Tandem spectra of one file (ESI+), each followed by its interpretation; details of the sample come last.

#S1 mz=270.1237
{"msms": [[100.076,100,"C5H10NO+"],[143.061,98,"C9H7N2+"],[226.135,68,"C14H16N3+ (CO2 lost)"],[116.050,26,"C8H6N+"],[253.099,24],[270.125,17,"precursor"],[242.130,14,"C14H16N3O+ (CO lost)"],[118.065,12,"C8H8N+"],[167.062,12],[91.055,9,"C7H7+"],[142.053,8],[227.133,8],[140.050,7,"C10H6N+"],[243.150,7],[144.062,7],[193.078,7],[79.022,7],[82.065,7,"C5H8N+"],[251.118,6],[120.044,6,"C7H6NO+"],[159.056,6,"C9H7N2O+"],[168.070,6],[206.088,6],[235.072,6],[160.065,5],[233.164,5],[159.033,5],[211.086,5,"C13H11N2O+ (C2H5NO lost)"],[101.081,5],[185.071,5,"C11H9N2O+ (C4H7NO lost)"],[121.074,4],[161.073,4],[55.055,4,"C4H7+"],[89.038,4,"C7H5+"]]}
Which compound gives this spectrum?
The ion is C15H16N3O2+. (p = 0.98). RT 6.1 min.

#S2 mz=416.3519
{"msms": [[416.352,100,"precursor"],[98.096,7,"C6H12N+"],[414.336,1],[126.129,1],[99.099,1]]}
What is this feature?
C27H46NO2+; most likely C27H45NO2 as [M+H]+. No structure assigned. Likely class: Steroids and steroid derivatives. (p = 0.93). RT 5.9 min.
Chance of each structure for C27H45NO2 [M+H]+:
Hupehenine, CC1CCC2C(C)C3CCC4C(CC5C4CC(O)C4CC(O)CCC45C)C3CN2C1: 0.28
Teinemine, CC1CCC(C(C)C2C(O)CC3C4CC=C5CC(O)CCC5(C)C4CCC32C)NC1: 0.15
CC1CCC2C(C)C3CCC4C(CC5C4CCC4(O)CC(O)CCC54C)C3CN2C1: 0.05
not listed: 0.52

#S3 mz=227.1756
{"msms": [[86.097,100,"C5H12N+"],[154.159,63,"C10H20N+ (C2H3NO2 lost)"],[227.175,33,"precursor"],[114.092,28,"C6H12NO+"],[182.154,24,"C11H20NO+ (CH3NO lost)"],[199.181,22,"C11H23N2O+ (CO lost)"],[155.163,5]]}
Annotation?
The ion is C12H23N2O2+. Likely class: Carboxylic acids and derivatives. (p = 1.00). RT 5.9 min.

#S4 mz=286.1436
{"msms": [[121.065,100,"C8H9O+"],[103.055,20,"C8H7+"],[91.054,11,"C7H7+"],[93.070,7,"C7H9+"],[122.069,6],[164.071,6,"C9H10NO2+"],[105.045,5]]}
Best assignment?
The ion is C17H20NO3+. (p = 1.00). RT 6.3 min.

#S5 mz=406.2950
{"msms": [[353.247,100,"C24H33O2+ (2 H2O + NH3 lost)"],[406.296,58,"precursor"],[371.258,48,"C24H35O3+ (H2O + NH3 lost)"],[325.254,47,"C23H33O+ (CH7NO3 lost)"],[145.102,35,"C11H13+"],[157.101,29,"C12H13+"],[389.267,28,"C24H37O4+ (NH3 lost)"],[197.132,28,"C15H17+"],[307.241,28,"C23H31+ (CH9NO4 lost)"],[211.149,19],[107.087,18],[81.070,17,"C6H9+"],[93.071,15,"C7H9+"],[95.085,15,"C7H11+"],[354.254,14,"C24H34O2+•"],[147.117,14,"C11H15+"],[335.238,13,"C24H31O+ (H9NO3 lost)"],[105.070,11,"C8H9+"],[159.119,11],[133.100,11],[143.088,11],[185.134,10],[161.131,10,"C12H17+"],[326.258,10],[155.089,9],[183.116,8,"C14H15+"],[91.054,8,"C7H7+"],[199.144,8],[134.956,8],[111.082,8],[119.085,8,"C9H11+"],[169.078,8],[213.162,8],[131.085,7,"C10H11+"],[152.967,7],[169.101,7,"C13H13+"]]}
Annotation?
The ion is C24H40NO4+. Likely class: Steroids and steroid derivatives. (p = 0.99). RT 5.9 min.

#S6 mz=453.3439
{"msms": [[227.176,100,"C12H23N2O2+"],[86.097,19,"C5H12N+"],[228.179,16],[154.159,12,"C10H20N+"],[199.181,8,"C11H23N2O+"],[182.154,6,"C11H20NO+"],[114.092,4,"C6H12NO+"]]}
What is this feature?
The ion is C24H45N4O4+. Likely class: Carboxylic acids and derivatives. (p = 1.00). RT 5.9 min.

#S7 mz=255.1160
{"msms": [[199.054,100,"C8H11N2O2S+ (C4H8 lost)"],[70.065,25,"C4H8N+"],[130.069,19],[255.117,17,"precursor"],[113.041,9,"C6H9S+"],[105.068,8],[156.049,8,"C7H10NOS+ (C5H9NO lost)"],[134.956,7],[200.057,7],[125.072,7,"C6H9N2O+"],[201.070,7,"C8H13N2O2S+ (C4H6 lost)"],[98.059,7,"C5H8NO+"],[152.968,6],[91.054,6,"C7H7+"],[93.070,5,"C7H9+"],[159.117,5,"C12H15+ (H4N2O2S lost)"],[196.957,5],[109.101,4,"C8H13+"]]}
Identity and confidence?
The ion is C12H19N2O2S+. (p = 0.99). RT 6.2 min.

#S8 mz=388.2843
{"msms": [[370.274,100,"C24H36NO2+ (H2O lost)"],[352.264,35,"C24H34NO+ (2 H2O lost)"],[100.076,25,"C5H10NO+"],[371.277,25],[335.237,17,"C24H31O+ (2 H2O + NH3 lost)"],[353.251,14],[197.133,10,"C15H17+"],[388.284,8,"precursor"],[143.087,5],[169.102,5,"C13H13+"],[155.086,5,"C12H11+"],[105.070,5,"C8H9+"],[211.148,4,"C16H19+"],[145.101,4,"C11H13+"]]}
What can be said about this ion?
The ion is C24H38NO3+. Likely class: Steroids and steroid derivatives. (p = 1.00). RT 6.2 min.

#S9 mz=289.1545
{"msms": [[271.144,100,"C16H19N2O2+ (H2O lost)"],[160.063,23,"C9H8N2O+•"],[173.071,23,"C10H9N2O+"],[289.155,23,"precursor"],[272.147,19],[243.149,13,"C15H19N2O+ (CH2O2 lost)"],[120.044,7,"C7H6NO+"],[161.070,5],[144.045,4,"C9H6NO+"]]}
What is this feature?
C16H21N2O3+; most likely C16H20N2O3 as [M+H]+. No structure assigned. Likely class: Diazanaphthalenes. (p = 0.99). RT 6.1 min.
Chance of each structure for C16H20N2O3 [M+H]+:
O=C(O)CCCCCCCc1nc(=O)c2ccccc2[nH]1 (in silico): 0.14
not listed: 0.86

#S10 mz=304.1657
{"msms": [[211.108,100,"C10H15N2O3+ (C6H7N lost)"],[141.102,55,"C7H13N2O+"],[169.097,32,"C8H13N2O2+"],[113.108,21,"C6H13N2+"],[85.040,19,"C3H5N2O+"],[120.045,13,"C7H6NO+"],[174.055,10,"C10H8NO2+"],[146.060,9,"C9H8NO+"],[132.045,9,"C8H6NO+"],[86.097,8,"C5H12N+"],[212.111,8],[94.066,6,"C6H8N+"],[96.080,4,"C6H10N+"]]}
What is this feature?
C16H22N3O3+; most likely C16H21N3O3 as [M+H]+. No structure assigned. Likely class: Carboxylic acids and derivatives. (p = 0.97). RT 6.1 min.
Chance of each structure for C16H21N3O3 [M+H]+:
CC(C)CC1NC(=O)C(CC(=O)Nc2ccccc2)NC1=O (in silico): 0.16
not listed: 0.84

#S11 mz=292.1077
{"msms": [[292.108,100,"precursor"],[274.097,41,"C17H12N3O+ (H2O lost)"],[132.045,29,"C8H6NO+"],[160.063,26,"C9H8N2O+•"],[161.071,20,"C9H9N2O+"],[120.044,18,"C7H6NO+"],[146.060,11,"C9H8NO+"],[247.086,10,"C16H11N2O+ (CH3NO lost)"],[264.114,8,"C16H14N3O+ (CO lost)"],[104.050,8,"C7H6N+"],[128.050,7,"C9H6N+"],[275.101,5],[144.045,5,"C9H6NO+"],[118.065,4,"C8H8N+"],[147.056,4,"C8H7N2O+"],[92.050,4,"C6H6N+"],[132.068,3],[105.034,3,"C7H5O+"],[116.049,3,"C8H6N+"],[119.036,2],[91.054,2,"C7H7+"],[219.092,2,"C15H11N2+ (C2H3NO2 lost)"],[133.050,2],[155.060,2,"C10H7N2+"],[218.084,2]]}
What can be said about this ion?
The ion is C17H14N3O2+. Likely class: Diazanaphthalenes. (p = 1.00). RT 6.2 min.

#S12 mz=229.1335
{"msms": [[229.133,100,"precursor"],[122.084,44,"C7H10N2+•"],[107.049,32,"C7H7O+"],[123.091,20,"C7H11N2+"],[121.076,15,"C7H9N2+"],[80.050,3,"C5H6N+"],[108.053,3],[135.092,2,"C8H11N2+ (C6H6O lost)"]]}
What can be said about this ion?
C14H17N2O+; most likely C14H16N2O as [M+H]+. No structure assigned. (p = 0.99). RT 6.2 min.

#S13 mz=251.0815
{"msms": [[233.071,100,"C15H9N2O+ (H2O lost)"],[205.077,15,"C14H9N2+ (CH2O2 lost)"],[234.074,12],[251.081,9,"precursor"],[177.058,4]]}
What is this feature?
C15H11N2O2+; most likely C15H10N2O2 as [M+H]+. No structure assigned. Likely class: Diazanaphthalenes. (p = 0.99). RT 6.2 min.
Chance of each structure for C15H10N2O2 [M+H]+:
2-quinoxalin-2-ylbenzoic acid, O=C(O)c1ccccc1-c1cnc2ccccc2n1: 0.24
3-phenylquinoxaline-5-carboxylic acid, O=C(O)c1cccc2ncc(-c3ccccc3)nc12: 0.05
2-quinazolin-2-ylbenzoic acid, O=C(O)c1ccccc1-c1ncc2ccccc2n1: 0.03
not listed: 0.68

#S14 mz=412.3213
{"msms": [[412.321,100,"precursor"],[98.096,11,"C6H12N+"],[144.045,2,"C9H6NO+"],[271.165,2],[206.190,2,"C14H24N+"],[126.128,1,"C8H16N+"]]}
Which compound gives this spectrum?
The ion is C27H42NO2+. (p = 0.94). RT 6.0 min.

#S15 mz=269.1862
{"msms": [[269.186,100,"precursor"],[233.165,26,"C14H21N2O+ (2 H2O lost)"],[251.175,20,"C14H23N2O2+ (H2O lost)"],[121.076,16,"C7H9N2+"],[213.123,16,"C10H17N2O3+ (C4H8 lost)"],[122.084,14,"C7H10N2+•"],[191.154,13,"C12H19N2+ (C2H6O3 lost)"],[179.154,10,"C11H19N2+ (C3H6O3 lost)"],[147.092,8,"C9H11N2+"],[205.170,6,"C13H21N2+ (CH2O2 + H2O lost)"],[123.092,5,"C7H11N2+"],[135.091,5],[148.099,5,"C9H12N2+•"],[134.084,4,"C8H10N2+•"],[94.065,3,"C6H8N+"],[108.069,3,"C6H8N2+•"],[253.098,3],[207.148,2,"C12H19N2O+ (C2H6O2 lost)"],[146.083,2],[234.168,2],[221.165,2,"C13H21N2O+ (CH4O2 lost)"],[80.050,2,"C5H6N+"],[109.076,2,"C6H9N2+"],[252.179,2],[133.076,2,"C8H9N2+"],[192.157,1],[107.061,1],[214.126,1],[203.153,1,"C13H19N2+ (CH6O3 lost)"]]}
What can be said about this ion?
C14H25N2O3+; most likely C14H24N2O3 as [M+H]+. No structure assigned. Likely class: Diazines. (p = 0.97). RT 6.0 min.

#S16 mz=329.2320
{"msms": [[81.070,100,"C6H9+"],[133.101,58,"C10H13+"],[105.070,37,"C8H9+"],[107.086,32,"C8H11+"],[109.065,28,"C7H9O+"],[121.101,27,"C9H13+"],[109.101,26,"C8H13+"],[91.054,24,"C7H7+"],[93.070,22,"C7H9+"],[101.060,20,"C5H9O2+"],[151.112,20,"C10H15O+"],[119.085,19,"C9H11+"],[233.190,17,"C16H25O+ (C2H8O4 lost)"],[193.122,15],[79.055,15,"C6H7+"],[275.201,14,"C18H27O2+ (3 H2O lost)"],[175.112,14,"C12H15O+"],[111.081,13,"C7H11O+"],[147.117,13,"C11H15+"],[127.076,12,"C7H11O2+"],[215.180,11,"C16H23+"],[95.086,11,"C7H11+"],[99.080,10,"C6H11O+"],[293.210,9,"C18H29O3+ (2 H2O lost)"],[137.096,8,"C9H13O+"],[257.191,8,"C18H25O+ (H8O4 lost)"],[82.073,8],[83.049,8,"C5H7O+"],[159.116,8,"C12H15+"],[175.148,8,"C13H19+"],[145.100,8,"C11H13+"],[95.050,7,"C6H7O+"],[135.117,7,"C10H15+"],[163.111,7,"C11H15O+"],[167.106,7,"C10H15O2+"],[131.086,7,"C10H11+"]]}
Identity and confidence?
The ion is C18H33O5+. This ion alone may not settle the call. (p = 0.96). RT 6.1 min.

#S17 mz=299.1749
{"msms": [[130.065,100,"C9H8N+"],[263.154,62,"C18H19N2+ (2 H2O lost)"],[91.054,32,"C7H7+"],[107.060,26,"C6H7N2+"],[216.123,21],[281.165,19,"C18H21N2O+ (H2O lost)"],[299.174,18,"precursor"],[202.110,18,"C12H14N2O+•"],[120.081,15,"C8H10N+"],[103.055,12,"C8H7+"],[123.118,12],[84.081,11,"C5H10N+"],[131.068,10],[250.155,10],[81.070,10,"C6H9+"],[159.066,10],[79.055,9],[133.063,9],[105.069,9,"C8H9+"],[185.104,9],[79.020,8],[156.084,8],[131.051,7],[85.064,7,"C5H9O+"],[99.044,6,"C5H7O2+"],[67.054,6,"C5H7+"],[115.054,6,"C9H7+"],[86.096,6,"C5H12N+"],[217.124,4],[256.140,4],[145.052,4],[183.093,4,"C12H11N2+"],[128.064,4],[282.170,4]]}
Best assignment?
Tentative composition C18H23N2O2+. (p = 0.85). RT 6.0 min.

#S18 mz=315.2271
{"msms": [[102.092,100,"C5H12NO+"],[279.206,45,"C16H27N2O2+ (2 H2O lost)"],[140.071,27,"C7H10NO2+"],[123.117,23,"C9H15+"],[297.217,16,"C16H29N2O3+ (H2O lost)"],[158.081,12,"C7H12NO3+"],[84.081,11,"C5H10N+"],[153.103,10,"C8H13N2O+"],[130.087,8,"C6H12NO2+"],[140.144,7,"C9H18N+"],[81.070,7,"C6H9+"],[209.165,7,"C12H21N2O+"],[141.128,5,"C9H17O+"],[280.209,5],[60.045,5,"C2H6NO+"],[227.174,4,"C12H23N2O2+ (C4H8O2 lost)"]]}
Best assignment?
C16H31N2O4+; most likely C16H30N2O4 as [M+H]+. No structure assigned. (p = 0.98). RT 6.2 min.

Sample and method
Species: Streptomyces sp. BRA-346
MS platform: ESI-qQTOF Impact II
Run details: dose: 50 uM; treatment: sodium butyrate; medium: A1 medium
Project: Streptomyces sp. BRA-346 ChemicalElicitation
